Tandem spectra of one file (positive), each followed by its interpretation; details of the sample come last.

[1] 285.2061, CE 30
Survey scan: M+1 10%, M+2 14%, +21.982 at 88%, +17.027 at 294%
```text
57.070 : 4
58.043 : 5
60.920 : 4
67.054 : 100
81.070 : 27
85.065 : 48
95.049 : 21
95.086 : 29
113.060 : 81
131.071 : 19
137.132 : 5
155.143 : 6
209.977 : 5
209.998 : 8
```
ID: Composition C16H29O4+; not identified further. RT 987 s.
Peak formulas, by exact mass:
57.070: C4H9+
67.054: C5H7+
81.070: C6H9+
85.065: C5H9O+
95.049: C6H7O+ (loss of C10H22O3)
95.086: C7H11+ (loss of C9H18O4)
113.060: C6H9O2+ (loss of C10H20O2)
131.071: C6H11O3+ (loss of C10H18O)
137.132: C10H17+ (loss of C6H12O4)
155.143: C10H19O+ (loss of C6H10O3)

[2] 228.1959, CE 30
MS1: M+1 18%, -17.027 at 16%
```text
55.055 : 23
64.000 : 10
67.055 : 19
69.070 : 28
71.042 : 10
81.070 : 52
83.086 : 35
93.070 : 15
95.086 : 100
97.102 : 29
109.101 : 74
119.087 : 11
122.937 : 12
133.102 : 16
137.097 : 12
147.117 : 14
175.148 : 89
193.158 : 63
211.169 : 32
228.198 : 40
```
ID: Composition C13H26NO2+; not identified further. Class: Fatty Acyls. RT 988 s.
Peak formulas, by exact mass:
55.055: C4H7+ (loss of C9H19NO2)
67.055: C5H7+ (loss of C8H19NO2)
69.070: C5H9+ (loss of C8H17NO2)
81.070: C6H9+ (loss of C7H17NO2)
83.086: C6H11+ (loss of C7H15NO2)
93.070: C7H9+ (loss of C6H17NO2)
95.086: C7H11+ (loss of C6H15NO2)
97.102: C7H13+ (loss of C6H13NO2)
109.101: C8H13+ (loss of C5H13NO2)
133.102: C10H13+ (loss of C3H13NO2)
147.117: C11H15+ (loss of C2H11NO2)
175.148: C13H19+ (loss of 2 H2O + NH3)
193.158: C13H21O+ (loss of H2O + NH3)
211.169: C13H23O2+ (loss of NH3)
228.198: precursor

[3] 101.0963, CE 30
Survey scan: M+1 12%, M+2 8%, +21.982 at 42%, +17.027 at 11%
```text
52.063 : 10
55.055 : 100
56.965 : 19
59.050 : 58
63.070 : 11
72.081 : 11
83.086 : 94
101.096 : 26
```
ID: Likely formula C6H12O ([M+H]+, ion C6H13O+). RT 988 s.
Peak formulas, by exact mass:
55.055: C4H7+ (loss of C2H6O)
59.050: C3H7O+ (loss of C3H6)
83.086: C6H11+ (loss of H2O)
101.096: precursor

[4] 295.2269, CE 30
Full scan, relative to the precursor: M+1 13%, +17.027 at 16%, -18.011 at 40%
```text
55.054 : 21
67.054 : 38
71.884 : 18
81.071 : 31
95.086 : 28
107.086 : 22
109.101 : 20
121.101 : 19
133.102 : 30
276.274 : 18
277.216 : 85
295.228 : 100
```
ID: Composition C18H31O3+; not identified further. RT 989 s.
Peak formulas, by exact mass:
55.054: C4H7+
67.054: C5H7+
81.071: C6H9+
95.086: C7H11+
107.086: C8H11+ (loss of C10H20O3)
109.101: C8H13+ (loss of C10H18O3)
121.101: C9H13+ (loss of C9H18O3)
133.102: C10H13+ (loss of C8H18O3)
277.216: C18H29O2+ (loss of H2O)
295.228: precursor

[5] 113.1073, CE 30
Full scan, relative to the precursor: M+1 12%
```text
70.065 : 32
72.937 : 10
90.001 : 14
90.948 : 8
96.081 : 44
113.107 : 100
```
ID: Composition C6H13N2+; not identified further. RT 989 s.
Peak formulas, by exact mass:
70.065: C4H8N+ (loss of C2H5N)
96.081: C6H10N+ (loss of NH3)
113.107: precursor

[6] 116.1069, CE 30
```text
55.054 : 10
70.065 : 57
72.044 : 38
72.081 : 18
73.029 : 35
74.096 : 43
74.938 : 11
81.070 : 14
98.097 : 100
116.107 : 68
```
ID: Composition C6H14NO+; not identified further. RT 990 s.
Peak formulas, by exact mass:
55.054: C4H7+ (loss of C2H7NO)
70.065: C4H8N+ (loss of C2H6O)
72.044: C3H6NO+ (loss of C3H8)
72.081: C4H10N+ (loss of C2H4O)
74.096: C4H12N+ (loss of C2H2O)
81.070: C6H9+ (loss of H2O + NH3)
98.097: C6H12N+ (loss of H2O)
116.107: precursor

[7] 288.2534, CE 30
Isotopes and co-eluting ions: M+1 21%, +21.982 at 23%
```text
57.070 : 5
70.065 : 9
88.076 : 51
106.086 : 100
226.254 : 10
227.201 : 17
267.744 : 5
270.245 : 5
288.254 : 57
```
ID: Neutral formula C16H33NO3 ([M+H]+); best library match Lauryl diethanolamide, SMILES CCCCCCCCCCCC(=O)N(CCO)CCO. The spectrum does not place double bonds or branches. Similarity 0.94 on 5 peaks. RT 991 s.
Peak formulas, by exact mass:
70.065: C4H8N+
88.076: C4H10NO+
106.086: C4H12NO2+ (loss of C12H22O)
227.201: C14H27O2+ (loss of C2H7NO)
288.254: precursor

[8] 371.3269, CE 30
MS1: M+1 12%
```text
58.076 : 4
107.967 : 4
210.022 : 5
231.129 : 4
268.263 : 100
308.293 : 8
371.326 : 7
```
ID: Composition C21H43N2O3+; not identified further. RT 992 s.
Peak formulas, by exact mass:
268.263: C17H34NO+ (loss of C4H9NO2)
371.326: precursor

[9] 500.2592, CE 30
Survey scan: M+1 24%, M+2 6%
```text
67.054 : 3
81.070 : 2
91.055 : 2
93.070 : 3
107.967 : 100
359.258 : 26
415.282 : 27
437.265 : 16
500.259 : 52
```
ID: No confident match or formula. RT 993 s.

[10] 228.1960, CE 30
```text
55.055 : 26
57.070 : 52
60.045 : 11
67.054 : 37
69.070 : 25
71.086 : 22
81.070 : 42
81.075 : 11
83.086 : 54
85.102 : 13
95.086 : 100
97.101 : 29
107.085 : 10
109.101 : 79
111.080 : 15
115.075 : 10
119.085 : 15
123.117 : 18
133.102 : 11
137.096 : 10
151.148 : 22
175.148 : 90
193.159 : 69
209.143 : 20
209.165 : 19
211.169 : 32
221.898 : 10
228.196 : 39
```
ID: Composition C13H26NO2+; not identified further. RT 994 s.
Peak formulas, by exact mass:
55.055: C4H7+ (loss of C9H19NO2)
57.070: C4H9+ (loss of C9H17NO2)
60.045: C2H6NO+ (loss of C11H20O)
67.054: C5H7+ (loss of C8H19NO2)
69.070: C5H9+ (loss of C8H17NO2)
71.086: C5H11+ (loss of C8H15NO2)
81.070: C6H9+ (loss of C7H17NO2)
83.086: C6H11+ (loss of C7H15NO2)
85.102: C6H13+ (loss of C7H13NO2)
95.086: C7H11+ (loss of C6H15NO2)
97.101: C7H13+ (loss of C6H13NO2)
109.101: C8H13+ (loss of C5H13NO2)
111.080: C7H11O+ (loss of C6H15NO)
115.075: C6H11O2+ (loss of C7H15N)
119.085: C9H11+ (loss of C4H15NO2)
123.117: C9H15+ (loss of C4H11NO2)
133.102: C10H13+ (loss of C3H13NO2)
151.148: C11H19+ (loss of C2H7NO2)
175.148: C13H19+ (loss of 2 H2O + NH3)
193.159: C13H21O+ (loss of H2O + NH3)
211.169: C13H23O2+ (loss of NH3)
228.196: precursor

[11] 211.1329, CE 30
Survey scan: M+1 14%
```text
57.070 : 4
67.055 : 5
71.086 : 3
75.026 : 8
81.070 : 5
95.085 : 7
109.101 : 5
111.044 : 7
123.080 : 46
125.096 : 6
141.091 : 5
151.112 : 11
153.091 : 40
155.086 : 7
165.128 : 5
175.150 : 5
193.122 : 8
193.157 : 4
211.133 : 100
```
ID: Composition C12H19O3+; not identified further. RT 996 s.
Peak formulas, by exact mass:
57.070: C4H9+ (loss of C8H10O3)
67.055: C5H7+ (loss of C7H12O3)
71.086: C5H11+ (loss of C7H8O3)
81.070: C6H9+ (loss of C6H10O3)
95.085: C7H11+ (loss of C5H8O3)
109.101: C8H13+ (loss of C4H6O3)
111.044: C6H7O2+ (loss of C6H12O)
123.080: C8H11O+ (loss of C4H8O2)
125.096: C8H13O+ (loss of C4H6O2)
141.091: C8H13O2+ (loss of C4H6O)
151.112: C10H15O+ (loss of C2H4O2)
153.091: C9H13O2+ (loss of C3H6O)
165.128: C11H17O+ (loss of CH2O2)
193.122: C12H17O2+ (loss of H2O)
211.133: precursor

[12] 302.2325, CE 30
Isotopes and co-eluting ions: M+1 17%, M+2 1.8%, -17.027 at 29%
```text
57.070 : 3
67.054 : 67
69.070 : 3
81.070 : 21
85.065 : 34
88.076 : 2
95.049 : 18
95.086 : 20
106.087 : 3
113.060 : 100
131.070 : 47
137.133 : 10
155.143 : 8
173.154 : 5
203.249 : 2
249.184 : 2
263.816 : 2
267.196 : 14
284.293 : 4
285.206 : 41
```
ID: Composition C16H32NO4+; not identified further. RT 997 s.
Peak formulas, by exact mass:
67.054: C5H7+
81.070: C6H9+
85.065: C5H9O+
95.049: C6H7O+
95.086: C7H11+
113.060: C6H9O2+ (loss of C10H23NO2)
131.070: C6H11O3+ (loss of C10H21NO)
137.133: C10H17+ (loss of C6H15NO4)
155.143: C10H19O+ (loss of C6H13NO3)
173.154: C10H21O2+ (loss of C6H11NO2)
267.196: C16H27O3+ (loss of H2O + NH3)
285.206: C16H29O4+ (loss of NH3)

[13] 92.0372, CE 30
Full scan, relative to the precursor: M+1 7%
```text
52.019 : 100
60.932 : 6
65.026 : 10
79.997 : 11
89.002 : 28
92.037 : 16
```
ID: No annotation. RT 997 s.

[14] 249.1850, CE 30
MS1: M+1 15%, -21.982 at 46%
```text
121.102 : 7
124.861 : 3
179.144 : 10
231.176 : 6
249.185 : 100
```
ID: Composition C16H25O2+; not identified further. RT 997 s.
Peak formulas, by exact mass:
121.102: C9H13+ (loss of C7H12O2)
179.144: C12H19O+ (loss of C4H6O)
249.185: precursor

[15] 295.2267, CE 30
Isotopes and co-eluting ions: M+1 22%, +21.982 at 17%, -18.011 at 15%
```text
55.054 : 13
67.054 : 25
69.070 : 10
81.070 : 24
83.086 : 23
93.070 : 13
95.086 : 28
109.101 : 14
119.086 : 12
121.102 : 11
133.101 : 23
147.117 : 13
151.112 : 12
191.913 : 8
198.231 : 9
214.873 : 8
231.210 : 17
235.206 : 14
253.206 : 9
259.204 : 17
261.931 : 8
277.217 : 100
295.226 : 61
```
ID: Composition C18H31O3+; not identified further. RT 998 s.
Peak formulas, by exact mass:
55.054: C4H7+
67.054: C5H7+
69.070: C5H9+
81.070: C6H9+
83.086: C6H11+
93.070: C7H9+
95.086: C7H11+
109.101: C8H13+ (loss of C10H18O3)
119.086: C9H11+ (loss of C9H20O3)
121.102: C9H13+ (loss of C9H18O3)
133.101: C10H13+ (loss of C8H18O3)
147.117: C11H15+ (loss of C7H16O3)
151.112: C10H15O+ (loss of C8H16O2)
231.210: C17H27+ (loss of CH2O2 + H2O)
235.206: C16H27O+ (loss of C2H4O2)
277.217: C18H29O2+ (loss of H2O)
295.226: precursor

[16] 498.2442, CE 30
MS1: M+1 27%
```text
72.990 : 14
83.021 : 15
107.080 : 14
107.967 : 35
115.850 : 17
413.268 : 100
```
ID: Not annotated. RT 998 s.

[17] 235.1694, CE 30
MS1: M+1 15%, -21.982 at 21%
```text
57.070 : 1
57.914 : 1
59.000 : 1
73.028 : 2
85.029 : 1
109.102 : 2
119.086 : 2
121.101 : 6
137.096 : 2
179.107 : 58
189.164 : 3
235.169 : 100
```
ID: Composition C15H23O2+; not identified further. RT 999 s.
Peak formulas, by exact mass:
121.101: C9H13+ (loss of C6H10O2)
179.107: C11H15O2+ (loss of C4H8)
189.164: C14H21+ (loss of CH2O2)
235.169: precursor

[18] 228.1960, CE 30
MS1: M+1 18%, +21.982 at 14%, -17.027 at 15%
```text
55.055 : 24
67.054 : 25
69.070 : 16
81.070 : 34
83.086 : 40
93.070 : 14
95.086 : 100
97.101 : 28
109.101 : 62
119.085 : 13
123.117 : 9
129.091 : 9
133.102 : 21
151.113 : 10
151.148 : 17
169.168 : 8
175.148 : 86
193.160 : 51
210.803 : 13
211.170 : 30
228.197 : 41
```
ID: Composition C13H26NO2+; not identified further. RT 999 s.
Peak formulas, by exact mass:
55.055: C4H7+ (loss of C9H19NO2)
67.054: C5H7+ (loss of C8H19NO2)
69.070: C5H9+ (loss of C8H17NO2)
81.070: C6H9+ (loss of C7H17NO2)
83.086: C6H11+ (loss of C7H15NO2)
93.070: C7H9+ (loss of C6H17NO2)
95.086: C7H11+ (loss of C6H15NO2)
97.101: C7H13+ (loss of C6H13NO2)
109.101: C8H13+ (loss of C5H13NO2)
119.085: C9H11+ (loss of C4H15NO2)
123.117: C9H15+ (loss of C4H11NO2)
129.091: C7H13O2+ (loss of C6H13N)
133.102: C10H13+ (loss of C3H13NO2)
151.148: C11H19+ (loss of C2H7NO2)
175.148: C13H19+ (loss of 2 H2O + NH3)
193.160: C13H21O+ (loss of H2O + NH3)
211.170: C13H23O2+ (loss of NH3)
228.197: precursor

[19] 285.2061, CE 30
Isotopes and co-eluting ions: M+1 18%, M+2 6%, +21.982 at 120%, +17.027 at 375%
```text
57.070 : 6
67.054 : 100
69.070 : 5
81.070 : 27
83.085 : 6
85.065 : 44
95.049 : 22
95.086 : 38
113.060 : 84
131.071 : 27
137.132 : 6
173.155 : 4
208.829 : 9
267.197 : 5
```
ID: Composition C16H29O4+; not identified further. RT 1000 s.
Peak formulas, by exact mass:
57.070: C4H9+
67.054: C5H7+
69.070: C5H9+
81.070: C6H9+
83.085: C6H11+
85.065: C5H9O+
95.049: C6H7O+ (loss of C10H22O3)
95.086: C7H11+ (loss of C9H18O4)
113.060: C6H9O2+ (loss of C10H20O2)
131.071: C6H11O3+ (loss of C10H18O)
137.132: C10H17+ (loss of C6H12O4)
173.155: C10H21O2+ (loss of C6H8O2)

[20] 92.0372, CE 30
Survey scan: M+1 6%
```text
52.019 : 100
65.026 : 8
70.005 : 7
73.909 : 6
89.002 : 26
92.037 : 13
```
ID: No annotation. RT 1002 s.

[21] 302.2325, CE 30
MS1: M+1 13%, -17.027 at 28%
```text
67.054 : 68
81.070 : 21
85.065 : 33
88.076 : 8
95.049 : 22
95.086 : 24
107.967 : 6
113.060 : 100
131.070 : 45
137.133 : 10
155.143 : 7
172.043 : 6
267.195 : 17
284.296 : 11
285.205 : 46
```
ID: Composition C16H32NO4+; not identified further. RT 1002 s.
Peak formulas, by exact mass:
67.054: C5H7+
81.070: C6H9+
85.065: C5H9O+
95.049: C6H7O+
95.086: C7H11+
113.060: C6H9O2+ (loss of C10H23NO2)
131.070: C6H11O3+ (loss of C10H21NO)
137.133: C10H17+ (loss of C6H15NO4)
155.143: C10H19O+ (loss of C6H13NO3)
267.195: C16H27O3+ (loss of H2O + NH3)
285.205: C16H29O4+ (loss of NH3)

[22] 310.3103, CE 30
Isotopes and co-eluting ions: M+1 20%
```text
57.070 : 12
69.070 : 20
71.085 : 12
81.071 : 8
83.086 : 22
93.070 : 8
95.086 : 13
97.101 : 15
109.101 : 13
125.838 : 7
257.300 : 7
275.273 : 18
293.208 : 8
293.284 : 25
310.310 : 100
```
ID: Composition C20H40NO+; not identified further. RT 1003 s.
Peak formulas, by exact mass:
57.070: C4H9+
69.070: C5H9+
71.085: C5H11+
81.071: C6H9+
83.086: C6H11+
93.070: C7H9+
95.086: C7H11+
97.101: C7H13+
109.101: C8H13+
275.273: C20H35+ (loss of H2O + NH3)
293.284: C20H37O+ (loss of NH3)
310.310: precursor

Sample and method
Acquired on: Thermo Q Exactive Orbitrap
Run type: pooled QC
Sample: chromatography: Reversed phase; Thermo Hypersil GOLD aQ (100 x 2.1mm,1.9um); material: Feces
Title: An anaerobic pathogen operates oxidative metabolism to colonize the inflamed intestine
